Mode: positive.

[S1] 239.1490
HIGH (>50%) at m/z 89.059 [C4H9O2+],133.086 [C6H13O3+].
MID (15-50%) at m/z 193.103,221.092,221.129.
LOW (<15%) at m/z 107.070 [C4H11O3+],138.066,151.096 [C6H15O4+ (C4H8O2 lost)],165.102,177.112 [C8H17O4+ (C2H6O2 lost)],179.069,179.106,193.133,194.080,203.117,207.075,211.074,211.106,211.144,221.057,222.075,222.111.
Result: The ion is C10H23O6+. Class: Organooxygen compounds. Possibly formed in the source. Confidence 1.00. RT 108 s.

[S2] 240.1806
HIGH (>50%) at m/z 195.122 [C8H19O5+ (C2H7N lost)].
MID (15-50%) at m/z 89.059 [C4H9O2+],133.085.
LOW (<15%) at m/z 103.038 [C4H7O3+],107.070 [C4H11O3+],151.096 [C6H15O4+ (C4H11NO lost)],177.112 [C8H17O4+ (C2H9NO lost)].
Result: Ion C10H26NO5+, likely [M+NH4]+ of C10H22O5; structure open. Class: Organooxygen compounds. Confidence 0.94. RT 94 s.
Possible structures for C10H22O5 [M+NH4]+ (probability): 3,6,9,12-Tetraoxatetradecan-1-ol, CCOCCOCCOCCOCCO: 0.43 | not listed: 0.57

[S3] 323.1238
HIGH (>50%) at m/z 323.123 [C15H19N2O6+ precursor].
MID (15-50%) at m/z 305.113 [C15H17N2O5+ (H2O lost)].
LOW (<15%) at m/z 122.060 [C7H8NO+],164.070 [C9H10NO2+],217.096 [C12H13N2O2+],233.129,259.107 [C14H15N2O3+ (CH2O2 + H2O lost)],260.091 [C14H14NO4+ (CH5NO2 lost)],261.124,262.108,263.103,277.081 [C13H13N2O5+ (C2H6O lost)],277.118 [C14H17N2O4+ (CH2O2 lost)],278.099,279.133 [C14H19N2O4+ (CO2 lost)],287.101 [C15H15N2O4+ (2 H2O lost)],291.098,295.094,295.129,305.077,305.149,306.095 [C15H16NO6+ (NH3 lost)].
Result: The ion is C15H19N2O6+. Confidence 0.99. RT 101 s.

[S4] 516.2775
HIGH (>50%) at m/z 101.070 [C4H9N2O+],239.113 [C10H15N4O3+],240.097 [C10H14N3O4+],242.149 [C11H20N3O3+],243.133 [C11H19N2O4+].
MID (15-50%) at m/z 84.044 [C4H6NO+],129.065 [C5H9N2O2+],146.092 [C5H12N3O2+],197.128 [C10H17N2O2+],211.118 [C9H15N4O2+],212.102 [C9H14N3O3+],257.124 [C10H17N4O4+],260.159 [C11H22N3O4+],351.129 [C17H21NO7+•],367.172 [C15H23N6O5+],368.155 [C15H22N5O6+],385.182 [C15H25N6O6+],419.191 [C20H27N4O6+ (CH11N3O2 lost)],498.266 [C21H36N7O7+ (H2O lost)].
LOW (<15%) at m/z 128.081 [C5H10N3O+],222.087 [C10H12N3O3+],354.164 [C16H24N3O6+].
Result: Ion C21H38N7O8+, likely [M+H]+ of C21H37N7O8; structure open. Class: Polypeptides. Confidence 0.99. RT 116 s.
Possible structures for C21H37N7O8 [M+H]+ (probability): CC(C)CC(NC(=O)C(CCC(N)=O)NC(=O)C(CCC(N)=O)NC(=O)C(N)CCC(N)=O)C(=O)O (in silico): 0.07 | CCC(C)C(NC(=O)C(CCC(N)=O)NC(=O)C(CCC(N)=O)NC(=O)C(N)CCC(N)=O)C(=O)O (in silico): 0.05 | not listed: 0.88

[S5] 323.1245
HIGH (>50%) at m/z 323.122 [C15H19N2O6+ precursor].
MID (15-50%) at m/z 305.111 [C15H17N2O5+ (H2O lost)].
LOW (<15%) at m/z 122.059 [C7H8NO+],232.095 [C13H14NO3+ (C2H5NO3 lost)],234.111 [C13H16NO3+ (C2H3NO3 lost)],243.136,259.108,260.090 [C14H14NO4+ (CH5NO2 lost)],261.122 [C14H17N2O3+ (CH2O3 lost)],262.107 [C14H16NO4+ (CH3NO2 lost)],263.102 [C13H15N2O4+ (C2H4O2 lost)],277.118 [C14H17N2O4+ (CH2O2 lost)],278.100,279.133 [C14H19N2O4+ (CO2 lost)],281.111,287.101 [C15H15N2O4+ (2 H2O lost)],288.084,291.097 [C14H15N2O5+ (CH4O lost)],295.125,305.077,305.147,306.095 [C15H16NO6+ (NH3 lost)].
Result: The ion is C15H19N2O6+. Confidence 0.99. RT 103 s.

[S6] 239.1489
HIGH (>50%) at m/z 89.059 [C4H9O2+],133.085 [C6H13O3+].
LOW (<15%) at m/z 107.070 [C4H11O3+],151.096 [C6H15O4+ (C4H8O2 lost)],177.112 [C8H17O4+ (C2H6O2 lost)],193.107 [C8H17O5+ (C2H6O lost)],195.123,221.093,221.129.
Result: The ion is C10H23O6+. Class: Organooxygen compounds. Possibly formed in the source. Confidence 1.00. RT 106 s.

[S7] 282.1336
HIGH (>50%) at m/z 282.132 [C14H20NO5+ precursor].
MID (15-50%) at m/z 236.127 [C13H18NO3+ (CH2O2 lost)].
LOW (<15%) at m/z 74.023 [C2H4NO2+],149.095 [C10H13O+],151.075 [C9H11O2+],176.106 [C11H14NO+],178.086 [C10H12NO2+],191.106 [C12H15O2+ (C2H5NO3 lost)],194.117 [C11H16NO2+ (C3H4O3 lost)],209.116 [C12H17O3+ (C2H3NO2 lost)],218.081 [C12H12NO3+ (C2H8O2 lost)],218.117 [C13H16NO2+ (CH2O2 + H2O lost)],220.096 [C12H14NO3+ (C2H6O2 lost)],222.112 [C12H16NO3+ (C2H4O2 lost)],224.091 [C11H14NO4+ (C3H6O lost)],236.094,240.122 [C12H18NO4+ (C2H2O lost)],246.074,254.103,264.050,264.084,264.121 [C14H18NO4+ (H2O lost)].
Result: Ion C14H20NO5+, likely [M+H]+ of C14H19NO5; structure open. Class: Carboxylic acids and derivatives. Confidence 0.98. RT 89 s.

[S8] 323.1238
HIGH (>50%) at m/z 323.124 [C15H19N2O6+ precursor].
MID (15-50%) at m/z 305.112 [C15H17N2O5+ (H2O lost)].
LOW (<15%) at m/z 244.096 [C14H14NO3+ (CH5NO3 lost)],245.093,259.108,260.092,261.123 [C14H17N2O3+ (CH2O3 lost)],261.148,262.107 [C14H16NO4+ (CH3NO2 lost)],263.103,277.082,277.118 [C14H17N2O4+ (CH2O2 lost)],278.102,279.133 [C14H19N2O4+ (CO2 lost)],287.102 [C15H15N2O4+ (2 H2O lost)],291.096 [C14H15N2O5+ (CH4O lost)],295.097,295.129,305.077,305.149,306.096 [C15H16NO6+ (NH3 lost)],306.132.
Result: The ion is C15H19N2O6+. Confidence 0.99. RT 89 s.

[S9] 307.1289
HIGH (>50%) at m/z 307.129 [C15H19N2O5+ precursor].
MID (15-50%) at m/z 289.117 [C15H17N2O4+ (H2O lost)].
LOW (<15%) at m/z 185.136,245.128 [C14H17N2O2+ (CH2O3 lost)],247.107 [C13H15N2O3+ (C2H4O2 lost)],261.090,261.124,262.107,263.140,271.108,275.102 [C14H15N2O4+ (CH4O lost)],279.100,279.133 [C14H19N2O4+ (CO lost)],289.082,289.151,290.102 [C15H16NO5+ (NH3 lost)].
Result: The ion is C15H19N2O5+. Confidence 0.99. RT 98 s.

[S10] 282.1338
HIGH (>50%) at m/z 282.133 [C14H20NO5+ precursor].
MID (15-50%) at m/z 236.127 [C13H18NO3+ (CH2O2 lost)].
LOW (<15%) at m/z 74.023 [C2H4NO2+],149.096 [C10H13O+],151.075 [C9H11O2+],172.060 [C7H10NO4+],178.086 [C10H12NO2+],191.106 [C12H15O2+ (C2H5NO3 lost)],194.117 [C11H16NO2+ (C3H4O3 lost)],209.117 [C12H17O3+ (C2H3NO2 lost)],218.117 [C13H16NO2+ (CH2O2 + H2O lost)],222.112 [C12H16NO3+ (C2H4O2 lost)],224.091 [C11H14NO4+ (C3H6O lost)],240.122 [C12H18NO4+ (C2H2O lost)],264.084,264.122 [C14H18NO4+ (H2O lost)].
Result: Ion C14H20NO5+, likely [M+H]+ of C14H19NO5; structure open. Class: Carboxylic acids and derivatives. Confidence 0.97. RT 102 s.

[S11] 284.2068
HIGH (>50%) at m/z 133.085 [C6H13O3+],239.148 [C10H23O6+ (C2H7N lost)].
MID (15-50%) at m/z 89.059 [C4H9O2+].
LOW (<15%) at m/z 151.096 [C6H15O4+],177.112,195.123 [C8H19O5+ (C4H11NO lost)],238.106,266.063,266.100,266.136,266.173.
Result: Ion C12H30NO6+, likely [M+NH4]+ of C12H26O6; structure open. Class: Organooxygen compounds. Confidence 0.91. RT 105 s.
Possible structures for C12H26O6 [M+NH4]+ (probability): 3,6,9,12,15-Pentaoxaheptadecan-1-ol, CCOCCOCCOCCOCCOCCO: 0.41 | not listed: 0.59

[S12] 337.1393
HIGH (>50%) at m/z 337.139 [C16H21N2O6+ precursor].
MID (15-50%) at m/z 319.128 [C16H19N2O5+ (H2O lost)].
LOW (<15%) at m/z 247.108,248.092 [C13H14NO4+ (C3H7NO2 lost)],263.101 [C13H15N2O4+ (C3H6O2 lost)],274.105 [C15H16NO4+ (CH5NO2 lost)],275.107,275.139 [C15H19N2O3+ (CH2O3 lost)],277.082 [C13H13N2O5+ (C3H8O lost)],277.118 [C14H17N2O4+ (C2H4O2 lost)],291.098,291.133 [C15H19N2O4+ (CH2O2 lost)],292.118,293.113 [C14H17N2O5+ (C2H4O lost)],293.148 [C15H21N2O4+ (CO2 lost)],295.128 [C14H19N2O5+ (C2H2O lost)],301.081,301.118 [C16H17N2O4+ (2 H2O lost)],305.112 [C15H17N2O5+ (CH4O lost)],319.092,320.075,320.112 [C16H18NO6+ (NH3 lost)].
Result: Best ion formula, uncertain: C16H21N2O6+. Confidence 0.85. RT 108 s.

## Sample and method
Source given for the study: environmental samples
Acquired on: LTQ Orbitrap Elite
Run details: method: LC-MS/MS positive mode, LTQ Orbitrap Elite; site: Imperial Beach; material: seawater or river water; latitude and longitude as deposited: 32.58 N, 117.14 W; setting: pier ocean water; extract: PPL solid-phase extraction
Title: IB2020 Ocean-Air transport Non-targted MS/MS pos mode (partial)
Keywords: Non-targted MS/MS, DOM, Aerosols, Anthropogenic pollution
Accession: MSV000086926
